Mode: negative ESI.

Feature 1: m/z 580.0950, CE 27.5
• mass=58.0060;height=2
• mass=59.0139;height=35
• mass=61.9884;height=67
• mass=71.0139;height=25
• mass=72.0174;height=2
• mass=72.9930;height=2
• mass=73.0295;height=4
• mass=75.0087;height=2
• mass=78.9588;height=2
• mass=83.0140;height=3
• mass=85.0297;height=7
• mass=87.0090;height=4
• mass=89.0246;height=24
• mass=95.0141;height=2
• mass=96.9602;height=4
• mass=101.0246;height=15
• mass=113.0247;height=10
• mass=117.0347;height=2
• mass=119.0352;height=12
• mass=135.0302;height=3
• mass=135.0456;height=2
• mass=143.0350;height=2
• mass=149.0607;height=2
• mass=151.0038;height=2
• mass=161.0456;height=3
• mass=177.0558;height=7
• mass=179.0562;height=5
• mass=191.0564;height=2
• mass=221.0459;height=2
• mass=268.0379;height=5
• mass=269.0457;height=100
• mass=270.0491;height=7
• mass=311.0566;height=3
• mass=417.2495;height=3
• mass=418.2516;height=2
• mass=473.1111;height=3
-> Level 4: C24H22NO16-.
Fragment ions: 59.0139: C2H3O2-; 71.0139: C3H3O2-; 85.0297: C4H5O2-; 87.0090: C3H3O3-; 89.0246: C3H5O3-; 101.0246: C4H5O3-; 113.0247: C5H5O3-; 119.0352: C4H7O4-; 177.0558: C10H9O3-; 179.0562: C6H11O6-; 269.0457: C15H9O5-

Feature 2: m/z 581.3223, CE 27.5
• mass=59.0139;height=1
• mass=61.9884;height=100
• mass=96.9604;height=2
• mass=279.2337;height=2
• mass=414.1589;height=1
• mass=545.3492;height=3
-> Unknown.

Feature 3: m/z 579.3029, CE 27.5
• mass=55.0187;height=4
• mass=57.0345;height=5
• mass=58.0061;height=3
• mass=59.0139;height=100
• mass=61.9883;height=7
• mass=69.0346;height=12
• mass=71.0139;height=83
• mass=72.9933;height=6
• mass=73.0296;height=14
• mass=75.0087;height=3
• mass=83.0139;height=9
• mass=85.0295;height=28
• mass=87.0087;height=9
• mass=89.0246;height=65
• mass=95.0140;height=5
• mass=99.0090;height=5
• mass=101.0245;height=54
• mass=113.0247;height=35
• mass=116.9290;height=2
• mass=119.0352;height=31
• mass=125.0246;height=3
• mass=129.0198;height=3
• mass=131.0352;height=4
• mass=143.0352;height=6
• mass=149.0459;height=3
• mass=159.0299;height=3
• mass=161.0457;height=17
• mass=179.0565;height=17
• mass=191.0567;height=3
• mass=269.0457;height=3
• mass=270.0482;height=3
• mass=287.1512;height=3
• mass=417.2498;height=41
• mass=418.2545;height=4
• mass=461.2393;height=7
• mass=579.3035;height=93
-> Composition C27H47O13-; not identified further.
Fragment ions: 55.0187: C3H3O-; 57.0345: C3H5O-; 59.0139: C2H3O2-; 69.0346: C4H5O-; 71.0139: C3H3O2-; 72.9933: C2HO3-; 73.0296: C3H5O2-; 83.0139: C4H3O2-; 85.0295: C4H5O2-; 87.0087: C3H3O3-; 89.0246: C3H5O3-; 95.0140: C5H3O2-; 99.0090: C4H3O3-; 101.0245: C4H5O3-; 113.0247: C5H5O3-; 119.0352: C4H7O4-; 143.0352: C6H7O4-; 161.0457: C6H9O5-; 179.0565: C6H11O6-; 417.2498: C21H37O8-; 461.2393: C22H37O10-; 579.3035: precursor

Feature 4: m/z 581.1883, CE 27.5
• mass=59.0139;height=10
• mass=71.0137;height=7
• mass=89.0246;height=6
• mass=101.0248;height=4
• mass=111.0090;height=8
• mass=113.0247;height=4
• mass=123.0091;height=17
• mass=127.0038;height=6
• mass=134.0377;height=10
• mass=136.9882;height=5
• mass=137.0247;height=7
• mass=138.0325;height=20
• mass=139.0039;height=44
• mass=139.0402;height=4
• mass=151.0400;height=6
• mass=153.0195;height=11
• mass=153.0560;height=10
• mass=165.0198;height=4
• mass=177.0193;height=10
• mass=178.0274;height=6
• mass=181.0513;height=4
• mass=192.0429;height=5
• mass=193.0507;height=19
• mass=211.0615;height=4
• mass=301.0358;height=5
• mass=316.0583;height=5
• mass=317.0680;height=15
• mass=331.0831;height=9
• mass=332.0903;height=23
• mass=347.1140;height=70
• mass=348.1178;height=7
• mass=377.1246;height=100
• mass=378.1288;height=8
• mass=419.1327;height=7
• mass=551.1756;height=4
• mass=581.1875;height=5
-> Likely formula C27H34O14 ([M-H]-, ion C27H33O14-).
Fragment ions: 59.0139: C2H3O2-; 71.0137: C3H3O2-; 89.0246: C3H5O3-; 111.0090: C5H3O3-; 127.0038: C5H3O4-; 134.0377: C8H6O2-•; 137.0247: C7H5O3-; 138.0325: C7H6O3-•; 151.0400: C8H7O3-; 153.0195: C7H5O4-; 153.0560: C8H9O3-; 165.0198: C8H5O4-; 177.0193: C9H5O4-; 181.0513: C9H9O4-; 193.0507: C10H9O4-; 301.0358: C15H9O7-; 317.0680: C16H13O7-; 331.0831: C17H15O7-; 332.0903: C17H16O7-•; 347.1140: C18H19O7-; 377.1246: C19H21O8-; 581.1875: precursor

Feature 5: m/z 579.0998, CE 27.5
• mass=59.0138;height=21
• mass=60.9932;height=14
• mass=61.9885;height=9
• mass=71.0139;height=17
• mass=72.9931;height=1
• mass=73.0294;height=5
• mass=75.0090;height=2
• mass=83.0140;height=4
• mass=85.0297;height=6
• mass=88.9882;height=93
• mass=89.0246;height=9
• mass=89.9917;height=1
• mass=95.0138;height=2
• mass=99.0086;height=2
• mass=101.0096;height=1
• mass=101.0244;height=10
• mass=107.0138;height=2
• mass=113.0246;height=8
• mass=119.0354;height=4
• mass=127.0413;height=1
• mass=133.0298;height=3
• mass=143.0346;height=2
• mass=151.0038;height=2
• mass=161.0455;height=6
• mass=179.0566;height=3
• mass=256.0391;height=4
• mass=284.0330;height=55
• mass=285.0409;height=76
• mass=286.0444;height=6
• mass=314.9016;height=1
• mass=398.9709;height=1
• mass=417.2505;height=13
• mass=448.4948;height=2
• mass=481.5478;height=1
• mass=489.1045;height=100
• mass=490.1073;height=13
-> Composition C25H23O16-; not identified further.
Fragment ions: 59.0138: C2H3O2-; 60.9932: CHO3-; 71.0139: C3H3O2-; 73.0294: C3H5O2-; 83.0140: C4H3O2-; 85.0297: C4H5O2-; 88.9882: C2HO4-; 89.0246: C3H5O3-; 101.0244: C4H5O3-; 113.0246: C5H5O3-; 161.0455: C6H9O5-; 284.0330: C15H8O6-•; 285.0409: C15H9O6-; 489.1045: C23H21O12-

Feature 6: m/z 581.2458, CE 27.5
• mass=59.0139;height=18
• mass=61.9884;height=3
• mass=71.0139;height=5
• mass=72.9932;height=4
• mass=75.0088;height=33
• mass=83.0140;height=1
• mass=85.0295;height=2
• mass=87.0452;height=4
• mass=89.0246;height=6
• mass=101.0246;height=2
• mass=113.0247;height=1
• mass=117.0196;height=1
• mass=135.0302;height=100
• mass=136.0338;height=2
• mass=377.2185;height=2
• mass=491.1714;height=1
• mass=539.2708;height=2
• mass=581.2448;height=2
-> Precursor ion composition C25H41O15-; no structure assigned.
Fragment ions: 59.0139: C2H3O2-; 71.0139: C3H3O2-; 75.0088: C2H3O3-; 89.0246: C3H5O3-; 135.0302: C4H7O5-; 581.2448: precursor

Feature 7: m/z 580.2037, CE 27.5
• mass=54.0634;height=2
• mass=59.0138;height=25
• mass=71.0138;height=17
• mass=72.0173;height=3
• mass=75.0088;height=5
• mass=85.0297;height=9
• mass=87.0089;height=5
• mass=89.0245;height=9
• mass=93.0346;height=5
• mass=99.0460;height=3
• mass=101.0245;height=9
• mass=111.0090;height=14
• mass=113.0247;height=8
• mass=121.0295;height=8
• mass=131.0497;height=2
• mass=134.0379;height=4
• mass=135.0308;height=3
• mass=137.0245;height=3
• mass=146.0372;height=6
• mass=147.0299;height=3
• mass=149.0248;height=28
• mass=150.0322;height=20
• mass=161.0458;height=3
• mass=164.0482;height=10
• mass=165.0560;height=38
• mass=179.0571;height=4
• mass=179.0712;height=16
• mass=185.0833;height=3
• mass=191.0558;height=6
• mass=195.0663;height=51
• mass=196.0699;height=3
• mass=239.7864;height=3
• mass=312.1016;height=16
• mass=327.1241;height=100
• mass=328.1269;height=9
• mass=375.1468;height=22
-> Ion C27H34NO13-; neutral C27H35NO13, RDBE 11; structure open.
Fragment ions: 59.0138: C2H3O2-; 71.0138: C3H3O2-; 75.0088: C2H3O3-; 85.0297: C4H5O2-; 87.0089: C3H3O3-; 89.0245: C3H5O3-; 93.0346: C6H5O-; 101.0245: C4H5O3-; 111.0090: C5H3O3-; 113.0247: C5H5O3-; 121.0295: C7H5O2-; 149.0248: C8H5O3-; 150.0322: C8H6O3-•; 164.0482: C9H8O3-•; 165.0560: C9H9O3-; 179.0571: C6H11O6-; 179.0712: C10H11O3-; 191.0558: C7H11O6-; 195.0663: C10H11O4-; 312.1016: C18H16O5-•; 327.1241: C19H19O5-; 375.1468: C20H23O7-

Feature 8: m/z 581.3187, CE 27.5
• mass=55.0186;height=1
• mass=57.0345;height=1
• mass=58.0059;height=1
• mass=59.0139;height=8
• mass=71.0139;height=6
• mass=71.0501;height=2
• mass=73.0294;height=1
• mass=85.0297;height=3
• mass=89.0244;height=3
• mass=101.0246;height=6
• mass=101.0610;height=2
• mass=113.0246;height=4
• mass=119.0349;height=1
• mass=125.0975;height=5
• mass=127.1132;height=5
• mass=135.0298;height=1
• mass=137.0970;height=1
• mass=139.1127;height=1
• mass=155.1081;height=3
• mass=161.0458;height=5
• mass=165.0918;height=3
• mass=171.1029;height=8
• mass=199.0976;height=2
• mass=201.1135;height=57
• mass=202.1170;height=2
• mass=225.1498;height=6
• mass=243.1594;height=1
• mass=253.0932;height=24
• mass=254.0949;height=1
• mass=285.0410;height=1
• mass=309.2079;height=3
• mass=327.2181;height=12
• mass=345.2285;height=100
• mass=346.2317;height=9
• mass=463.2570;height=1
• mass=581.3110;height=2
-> Composition C27H49O13-; not identified further.
Fragment ions: 59.0139: C2H3O2-; 71.0139: C3H3O2-; 101.0246: C4H5O3-; 125.0975: C8H13O-; 127.1132: C8H15O-; 161.0458: C6H9O5-; 171.1029: C9H15O3-; 201.1135: C10H17O4-; 225.1498: C13H21O3-; 253.0932: C9H17O8-; 327.2181: C18H31O5-; 345.2285: C18H33O6-

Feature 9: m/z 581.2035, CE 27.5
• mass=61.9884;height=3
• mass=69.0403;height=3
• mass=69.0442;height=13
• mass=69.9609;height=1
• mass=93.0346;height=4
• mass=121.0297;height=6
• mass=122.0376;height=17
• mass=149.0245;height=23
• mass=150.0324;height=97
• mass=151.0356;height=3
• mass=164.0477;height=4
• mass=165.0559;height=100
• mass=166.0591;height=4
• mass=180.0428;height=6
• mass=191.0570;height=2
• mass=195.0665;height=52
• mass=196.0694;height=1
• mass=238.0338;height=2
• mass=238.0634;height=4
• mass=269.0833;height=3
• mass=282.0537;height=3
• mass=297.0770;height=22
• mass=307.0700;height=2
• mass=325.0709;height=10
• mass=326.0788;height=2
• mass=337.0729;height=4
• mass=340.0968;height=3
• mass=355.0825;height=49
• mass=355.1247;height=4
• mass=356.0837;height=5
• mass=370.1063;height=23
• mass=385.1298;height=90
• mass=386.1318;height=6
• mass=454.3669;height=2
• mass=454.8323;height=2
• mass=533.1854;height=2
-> Likely formula C31H34O11 ([M-H]-, ion C31H33O11-).
Fragment ions: 93.0346: C6H5O-; 121.0297: C7H5O2-; 122.0376: C7H6O2-•; 149.0245: C8H5O3-; 150.0324: C8H6O3-•; 165.0559: C9H9O3-; 195.0665: C10H11O4-; 297.0770: C17H13O5-; 355.0825: C19H15O7-; 370.1063: C20H18O7-•; 385.1298: C21H21O7-
Structure candidates for C31H34O11 [M-H]-, most likely first: buddlenol A, COc1cc(C(O)C(CO)Oc2c(OC)cc(C3Oc4c(OC)cc(C=CC=O)cc4C3CO)cc2OC)ccc1O: 0.18; none of these: 0.82

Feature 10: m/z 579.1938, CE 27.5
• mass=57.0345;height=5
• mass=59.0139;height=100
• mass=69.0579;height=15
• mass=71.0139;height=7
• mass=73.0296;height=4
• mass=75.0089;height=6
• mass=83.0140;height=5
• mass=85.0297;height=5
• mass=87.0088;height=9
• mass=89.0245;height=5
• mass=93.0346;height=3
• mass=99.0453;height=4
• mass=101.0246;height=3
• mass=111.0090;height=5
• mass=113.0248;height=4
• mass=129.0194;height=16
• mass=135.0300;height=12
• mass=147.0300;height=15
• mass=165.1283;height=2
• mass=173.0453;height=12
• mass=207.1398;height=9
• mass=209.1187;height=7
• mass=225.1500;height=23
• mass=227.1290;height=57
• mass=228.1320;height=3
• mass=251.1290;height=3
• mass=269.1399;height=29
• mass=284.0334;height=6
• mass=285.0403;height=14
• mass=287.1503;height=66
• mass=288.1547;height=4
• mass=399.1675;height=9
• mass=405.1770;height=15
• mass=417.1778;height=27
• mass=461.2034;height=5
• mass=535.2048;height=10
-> Composition C24H35O16-; not identified further.
Fragment ions: 57.0345: C3H5O-; 59.0139: C2H3O2-; 71.0139: C3H3O2-; 75.0089: C2H3O3-; 83.0140: C4H3O2-; 85.0297: C4H5O2-; 87.0088: C3H3O3-; 89.0245: C3H5O3-; 99.0453: C5H7O2-; 111.0090: C5H3O3-; 129.0194: C5H5O4-; 135.0300: C4H7O5-; 147.0300: C5H7O5-; 173.0453: C7H9O5-; 207.1398: C13H19O2-; 209.1187: C12H17O3-; 225.1500: C13H21O3-; 227.1290: C12H19O4-; 269.1399: C14H21O5-; 285.0403: C15H9O6-; 287.1503: C14H23O6-; 399.1675: C19H27O9-; 405.1770: C18H29O10-; 417.1778: C19H29O10-; 461.2034: C21H33O11-; 535.2048: C23H35O14-

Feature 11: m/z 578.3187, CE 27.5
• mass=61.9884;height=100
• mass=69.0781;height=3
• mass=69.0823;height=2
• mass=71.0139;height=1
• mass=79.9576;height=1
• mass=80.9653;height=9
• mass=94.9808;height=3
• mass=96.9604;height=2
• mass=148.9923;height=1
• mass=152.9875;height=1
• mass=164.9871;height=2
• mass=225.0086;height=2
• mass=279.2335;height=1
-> Not annotated.

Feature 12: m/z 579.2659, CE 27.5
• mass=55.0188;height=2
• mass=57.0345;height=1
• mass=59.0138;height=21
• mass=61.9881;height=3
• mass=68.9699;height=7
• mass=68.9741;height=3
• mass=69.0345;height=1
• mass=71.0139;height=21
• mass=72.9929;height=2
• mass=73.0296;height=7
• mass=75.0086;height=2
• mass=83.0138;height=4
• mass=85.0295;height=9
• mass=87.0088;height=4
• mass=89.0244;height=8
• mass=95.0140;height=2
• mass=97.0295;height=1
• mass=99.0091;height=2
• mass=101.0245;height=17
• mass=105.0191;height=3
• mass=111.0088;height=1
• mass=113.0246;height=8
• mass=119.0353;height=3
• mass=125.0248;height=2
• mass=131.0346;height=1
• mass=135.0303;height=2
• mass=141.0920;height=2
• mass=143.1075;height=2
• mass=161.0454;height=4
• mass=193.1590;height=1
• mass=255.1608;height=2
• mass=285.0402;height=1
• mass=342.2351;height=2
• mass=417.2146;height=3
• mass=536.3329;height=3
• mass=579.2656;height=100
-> Composition C26H43O14-; not identified further.
Fragment ions: 55.0188: C3H3O-; 57.0345: C3H5O-; 59.0138: C2H3O2-; 69.0345: C4H5O-; 71.0139: C3H3O2-; 72.9929: C2HO3-; 73.0296: C3H5O2-; 75.0086: C2H3O3-; 83.0138: C4H3O2-; 85.0295: C4H5O2-; 87.0088: C3H3O3-; 89.0244: C3H5O3-; 95.0140: C5H3O2-; 97.0295: C5H5O2-; 99.0091: C4H3O3-; 101.0245: C4H5O3-; 105.0191: C3H5O4-; 111.0088: C5H3O3-; 113.0246: C5H5O3-; 119.0353: C4H7O4-; 125.0248: C6H5O3-; 131.0346: C5H7O4-; 135.0303: C4H7O5-; 141.0920: C8H13O2-; 143.1075: C8H15O2-; 161.0454: C6H9O5-; 255.1608: C14H23O4-; 285.0402: C15H9O6-; 417.2146: C20H33O9-; 579.2656: precursor

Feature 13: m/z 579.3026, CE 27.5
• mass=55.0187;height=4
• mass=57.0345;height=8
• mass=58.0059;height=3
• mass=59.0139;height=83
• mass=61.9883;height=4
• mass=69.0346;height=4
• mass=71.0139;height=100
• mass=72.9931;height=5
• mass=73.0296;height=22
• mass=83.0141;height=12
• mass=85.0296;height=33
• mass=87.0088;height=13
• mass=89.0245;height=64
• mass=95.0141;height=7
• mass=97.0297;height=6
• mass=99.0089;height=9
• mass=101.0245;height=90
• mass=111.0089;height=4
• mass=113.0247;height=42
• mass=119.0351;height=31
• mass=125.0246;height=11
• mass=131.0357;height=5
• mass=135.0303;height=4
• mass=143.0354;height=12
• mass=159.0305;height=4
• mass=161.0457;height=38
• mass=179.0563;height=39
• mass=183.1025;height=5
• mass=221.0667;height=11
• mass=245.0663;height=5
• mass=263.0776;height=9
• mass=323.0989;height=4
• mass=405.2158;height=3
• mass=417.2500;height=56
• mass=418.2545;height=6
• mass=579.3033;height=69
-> Composition C27H47O13-; not identified further.
Fragment ions: 55.0187: C3H3O-; 57.0345: C3H5O-; 59.0139: C2H3O2-; 71.0139: C3H3O2-; 72.9931: C2HO3-; 73.0296: C3H5O2-; 83.0141: C4H3O2-; 85.0296: C4H5O2-; 87.0088: C3H3O3-; 89.0245: C3H5O3-; 95.0141: C5H3O2-; 97.0297: C5H5O2-; 99.0089: C4H3O3-; 101.0245: C4H5O3-; 111.0089: C5H3O3-; 113.0247: C5H5O3-; 119.0351: C4H7O4-; 125.0246: C6H5O3-; 131.0357: C5H7O4-; 135.0303: C4H7O5-; 143.0354: C6H7O4-; 159.0305: C6H7O5-; 161.0457: C6H9O5-; 179.0563: C6H11O6-; 183.1025: C10H15O3-; 221.0667: C8H13O7-; 245.0663: C10H13O7-; 263.0776: C10H15O8-; 323.0989: C12H19O10-; 417.2500: C21H37O8-; 579.3033: precursor

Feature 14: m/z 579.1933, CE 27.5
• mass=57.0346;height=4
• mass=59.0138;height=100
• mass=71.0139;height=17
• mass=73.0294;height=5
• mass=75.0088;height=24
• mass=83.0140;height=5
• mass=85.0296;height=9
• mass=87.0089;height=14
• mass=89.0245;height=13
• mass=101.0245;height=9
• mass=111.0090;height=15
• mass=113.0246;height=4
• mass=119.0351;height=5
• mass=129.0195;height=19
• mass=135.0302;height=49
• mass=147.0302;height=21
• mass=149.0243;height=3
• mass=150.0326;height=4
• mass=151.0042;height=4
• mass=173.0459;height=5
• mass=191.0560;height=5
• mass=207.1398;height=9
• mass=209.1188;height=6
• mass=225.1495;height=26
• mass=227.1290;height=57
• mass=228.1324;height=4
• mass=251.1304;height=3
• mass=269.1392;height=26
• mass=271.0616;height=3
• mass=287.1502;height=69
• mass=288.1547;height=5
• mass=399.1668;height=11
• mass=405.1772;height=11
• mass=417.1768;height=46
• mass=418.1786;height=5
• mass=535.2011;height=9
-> Composition C24H35O16-; not identified further.
Fragment ions: 57.0346: C3H5O-; 59.0138: C2H3O2-; 71.0139: C3H3O2-; 73.0294: C3H5O2-; 75.0088: C2H3O3-; 83.0140: C4H3O2-; 85.0296: C4H5O2-; 87.0089: C3H3O3-; 89.0245: C3H5O3-; 101.0245: C4H5O3-; 111.0090: C5H3O3-; 113.0246: C5H5O3-; 119.0351: C4H7O4-; 129.0195: C5H5O4-; 135.0302: C4H7O5-; 147.0302: C5H7O5-; 173.0459: C7H9O5-; 191.0560: C7H11O6-; 207.1398: C13H19O2-; 209.1188: C12H17O3-; 225.1495: C13H21O3-; 227.1290: C12H19O4-; 269.1392: C14H21O5-; 287.1502: C14H23O6-; 399.1668: C19H27O9-; 405.1772: C18H29O10-; 417.1768: C19H29O10-

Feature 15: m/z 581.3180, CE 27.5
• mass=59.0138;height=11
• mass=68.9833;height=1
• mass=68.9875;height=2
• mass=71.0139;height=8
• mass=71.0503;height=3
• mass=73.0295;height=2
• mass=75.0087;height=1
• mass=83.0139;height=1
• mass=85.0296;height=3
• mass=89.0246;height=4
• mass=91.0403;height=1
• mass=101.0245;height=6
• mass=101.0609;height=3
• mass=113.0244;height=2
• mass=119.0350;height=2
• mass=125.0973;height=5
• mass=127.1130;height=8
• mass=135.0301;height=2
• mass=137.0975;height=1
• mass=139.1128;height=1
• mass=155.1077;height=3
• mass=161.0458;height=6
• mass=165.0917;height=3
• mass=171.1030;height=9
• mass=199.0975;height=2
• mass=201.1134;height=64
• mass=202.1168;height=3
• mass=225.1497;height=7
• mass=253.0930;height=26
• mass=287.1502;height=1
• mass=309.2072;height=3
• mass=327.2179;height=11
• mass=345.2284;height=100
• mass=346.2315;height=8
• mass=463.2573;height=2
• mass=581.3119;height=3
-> Composition C27H49O13-; not identified further.
Fragment ions: 59.0138: C2H3O2-; 71.0139: C3H3O2-; 89.0246: C3H5O3-; 101.0245: C4H5O3-; 125.0973: C8H13O-; 127.1130: C8H15O-; 161.0458: C6H9O5-; 171.1030: C9H15O3-; 201.1134: C10H17O4-; 225.1497: C13H21O3-; 253.0930: C9H17O8-; 327.2179: C18H31O5-; 345.2284: C18H33O6-

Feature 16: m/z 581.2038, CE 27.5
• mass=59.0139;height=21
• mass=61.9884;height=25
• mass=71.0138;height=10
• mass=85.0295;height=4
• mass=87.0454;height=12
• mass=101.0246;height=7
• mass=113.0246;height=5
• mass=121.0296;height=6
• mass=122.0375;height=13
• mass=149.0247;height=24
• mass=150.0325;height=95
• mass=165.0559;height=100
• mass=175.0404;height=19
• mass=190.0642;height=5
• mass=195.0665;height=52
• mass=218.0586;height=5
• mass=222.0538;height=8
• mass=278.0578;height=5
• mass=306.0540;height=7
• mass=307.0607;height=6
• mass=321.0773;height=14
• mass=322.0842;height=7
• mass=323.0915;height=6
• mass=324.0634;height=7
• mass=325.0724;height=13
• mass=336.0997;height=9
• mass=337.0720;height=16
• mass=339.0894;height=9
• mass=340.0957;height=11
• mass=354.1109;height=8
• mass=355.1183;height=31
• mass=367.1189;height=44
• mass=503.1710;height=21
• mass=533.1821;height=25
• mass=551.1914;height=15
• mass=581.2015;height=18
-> Composition C31H33O11-; not identified further. Likely class: 2-arylbenzofuran flavonoids.
Fragment ions: 59.0139: C2H3O2-; 71.0138: C3H3O2-; 85.0295: C4H5O2-; 87.0454: C4H7O2-; 101.0246: C4H5O3-; 113.0246: C5H5O3-; 121.0296: C7H5O2-; 122.0375: C7H6O2-•; 149.0247: C8H5O3-; 150.0325: C8H6O3-•; 165.0559: C9H9O3-; 175.0404: C10H7O3-; 195.0665: C10H11O4-; 321.0773: C19H13O5-; 325.0724: C18H13O6-; 337.0720: C19H13O6-; 340.0957: C19H16O6-•; 367.1189: C21H19O6-; 503.1710: C29H27O8-; 533.1821: C30H29O9-; 581.2015: precursor

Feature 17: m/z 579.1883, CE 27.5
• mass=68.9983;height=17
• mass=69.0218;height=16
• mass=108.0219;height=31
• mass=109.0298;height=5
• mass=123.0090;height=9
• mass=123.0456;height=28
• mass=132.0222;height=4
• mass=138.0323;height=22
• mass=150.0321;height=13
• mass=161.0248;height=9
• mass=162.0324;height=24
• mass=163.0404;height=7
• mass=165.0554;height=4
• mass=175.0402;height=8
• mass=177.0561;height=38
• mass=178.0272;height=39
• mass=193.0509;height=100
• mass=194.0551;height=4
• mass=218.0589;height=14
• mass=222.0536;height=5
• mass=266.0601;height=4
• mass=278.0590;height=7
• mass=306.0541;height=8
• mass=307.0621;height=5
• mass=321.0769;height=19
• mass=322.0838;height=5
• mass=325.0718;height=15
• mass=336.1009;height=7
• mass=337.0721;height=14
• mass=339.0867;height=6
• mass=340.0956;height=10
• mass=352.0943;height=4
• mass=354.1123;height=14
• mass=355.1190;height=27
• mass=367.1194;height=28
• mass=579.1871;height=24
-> Likely formula C31H32O11 ([M-H]-, ion C31H31O11-).
Fragment ions: 68.9983: C3HO2-; 108.0219: C6H4O2-•; 109.0298: C6H5O2-; 123.0456: C7H7O2-; 138.0323: C7H6O3-•; 150.0321: C8H6O3-•; 161.0248: C9H5O3-; 162.0324: C9H6O3-•; 163.0404: C9H7O3-; 165.0554: C9H9O3-; 175.0402: C10H7O3-; 177.0561: C10H9O3-; 178.0272: C9H6O4-•; 193.0509: C10H9O4-; 218.0589: C12H10O4-•; 307.0621: C18H11O5-; 321.0769: C19H13O5-; 325.0718: C18H13O6-; 337.0721: C19H13O6-; 354.1123: C20H18O6-•; 355.1190: C20H19O6-; 367.1194: C21H19O6-; 579.1871: precursor
Structure candidates for C31H32O11 [M-H]-, most likely first: COc1cc(C(=O)C(CO)Oc2c(OC)cc(C3Oc4c(OC)cc(C=CC=O)cc4C3CO)cc2OC)ccc1O (in silico): 0.21; none of these: 0.79

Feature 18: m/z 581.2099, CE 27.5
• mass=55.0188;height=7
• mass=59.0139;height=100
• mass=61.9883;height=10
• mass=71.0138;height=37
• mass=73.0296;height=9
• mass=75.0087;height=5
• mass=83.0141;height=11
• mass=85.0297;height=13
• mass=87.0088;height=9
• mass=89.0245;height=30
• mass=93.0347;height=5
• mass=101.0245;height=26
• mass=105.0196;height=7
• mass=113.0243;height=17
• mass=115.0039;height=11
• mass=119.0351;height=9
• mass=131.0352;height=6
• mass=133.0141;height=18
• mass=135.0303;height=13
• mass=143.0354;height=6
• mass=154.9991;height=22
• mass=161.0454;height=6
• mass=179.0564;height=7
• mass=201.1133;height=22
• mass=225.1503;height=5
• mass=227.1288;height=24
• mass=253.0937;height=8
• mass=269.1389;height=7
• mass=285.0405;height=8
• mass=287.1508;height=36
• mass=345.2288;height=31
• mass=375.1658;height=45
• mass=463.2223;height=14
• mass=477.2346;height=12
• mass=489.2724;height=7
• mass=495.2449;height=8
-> Best ion formula, uncertain: C24H37O16-.
Fragment ions: 55.0188: C3H3O-; 59.0139: C2H3O2-; 71.0138: C3H3O2-; 73.0296: C3H5O2-; 75.0087: C2H3O3-; 83.0141: C4H3O2-; 85.0297: C4H5O2-; 87.0088: C3H3O3-; 89.0245: C3H5O3-; 93.0347: C6H5O-; 101.0245: C4H5O3-; 105.0196: C3H5O4-; 113.0243: C5H5O3-; 115.0039: C4H3O4-; 119.0351: C4H7O4-; 131.0352: C5H7O4-; 133.0141: C4H5O5-; 135.0303: C4H7O5-; 143.0354: C6H7O4-; 161.0454: C6H9O5-; 179.0564: C6H11O6-; 201.1133: C10H17O4-; 225.1503: C13H21O3-; 227.1288: C12H19O4-; 253.0937: C9H17O8-; 285.0405: C15H9O6-; 287.1508: C14H23O6-; 345.2288: C18H33O6-; 375.1658: C17H27O9-

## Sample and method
Organism listed for the study: Platycodon grandiflorus
Mass spectrometer: Q Exactive
Title: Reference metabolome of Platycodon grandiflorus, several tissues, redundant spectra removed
